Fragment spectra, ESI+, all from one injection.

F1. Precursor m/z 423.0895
167.030 3
175.036 6 C8H8NaO3+
227.052 7 C8H12NaO6+ (C9H8O5 lost)
271.042 13 C9H12NaO8+ (C8H8O3 lost)
337.089 8 C14H18NaO8+ (C3H2O3 lost)
379.099 62 C16H20NaO9+ (CO2 lost)
423.089 100 precursor
Result: Likely formula C17H20O11 ([M+Na]+, ion C17H20NaO11+). Likely class: Organooxygen compounds. Estimated probability 0.99. RT 285 s.
Chance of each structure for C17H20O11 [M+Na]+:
COC(=O)c1ccccc1OC1OC(COC(=O)CC(=O)O)C(O)C(O)C1O (in silico), p=0.21
none of these, p=0.79

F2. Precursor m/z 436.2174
85.029 54 C4H5O2+
93.070 48 C7H9+
97.029 24 C5H5O2+
105.018 31 C3H5O4+
107.086 93 C8H11+
109.029 24 C6H5O2+
127.039 75 C6H7O3+
135.117 100 C10H15+
145.049 46 C6H9O4+
159.029 22 C6H7O5+
Result: Likely formula C19H30O10 ([M+NH4]+, ion C19H34NO10+). Estimated probability 0.98. RT 282 s.
Chance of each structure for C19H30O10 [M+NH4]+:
CC(C)C1=CC(OC2OC(COC(=O)CC(=O)O)C(O)C(O)C2O)C(C)(O)CC1, p=0.11
CC(C)C1=C(OC2OC(COC(=O)CC(=O)O)C(O)C(O)C2O)CC(C)(O)CC1, p=0.04
none of these, p=0.85

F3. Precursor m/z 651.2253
327.120 100 C17H20NaO5+
489.172 88 C23H30NaO10+ (C6H10O5 lost)
651.224 33 precursor
Result: Composition C29H40NaO15+; not identified further. Estimated probability 0.97. RT 288 s.

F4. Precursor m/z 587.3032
201.038 5
257.759 4
347.095 38 C12H20NaO10+
349.110 14 C12H22NaO10+
388.259 5 C24H36O4+•
456.156 5
484.340 5
587.303 100 precursor
Result: Likely formula C27H48O12 ([M+Na]+, ion C27H48NaO12+). Estimated probability 0.96. RT 284 s.

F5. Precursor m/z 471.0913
131.034 34 C5H7O4+
163.039 34 C9H7O3+
173.023 8
267.065 6 C16H11O4+
277.050 6 C17H9O4+ (C6H10O7 lost)
295.059 79 C17H11O5+ (C6H8O6 lost)
323.054 100 C18H11O6+ (C5H8O5 lost)
337.398 11
430.209 7
471.087 15 precursor
Result: Ion formula probably C23H19O11+. Estimated probability 0.60. RT 285 s.

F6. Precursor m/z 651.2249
327.120 99 C17H20NaO5+
489.172 100 C23H30NaO10+ (C6H10O5 lost)
651.224 28 precursor
Result: Composition C29H40NaO15+; not identified further. Estimated probability 0.97. RT 289 s.

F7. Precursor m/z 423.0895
175.037 9 C8H8NaO3+
227.052 5 C8H12NaO6+ (C9H8O5 lost)
271.042 12 C9H12NaO8+ (C8H8O3 lost)
337.088 8 C14H18NaO8+ (C3H2O3 lost)
379.099 73 C16H20NaO9+ (CO2 lost)
423.089 100 precursor
Result: Likely formula C17H20O11 ([M+Na]+, ion C17H20NaO11+). Likely class: Organooxygen compounds. Estimated probability 0.99. RT 284 s.
Chance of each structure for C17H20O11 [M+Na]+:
COC(=O)c1ccccc1OC1OC(COC(=O)CC(=O)O)C(O)C(O)C1O (in silico), p=0.21
none of these, p=0.79

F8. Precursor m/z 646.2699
95.049 7 C6H7O+
149.095 4 C10H13O+
231.100 7 C14H15O3+
259.132 8 C16H19O3+
269.117 44 C17H17O3+
287.127 100 C17H19O4+
305.138 36 C17H21O5+
Result: Likely formula C29H40O15 ([M+NH4]+, ion C29H44NO15+). Estimated probability 0.98. RT 288 s.

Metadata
Organism or sample type: Rhaphiolepis umbellata
MS platform: Orbitrap Fusion
Material: stem
Setting: botanical garden, adult live plants
Title: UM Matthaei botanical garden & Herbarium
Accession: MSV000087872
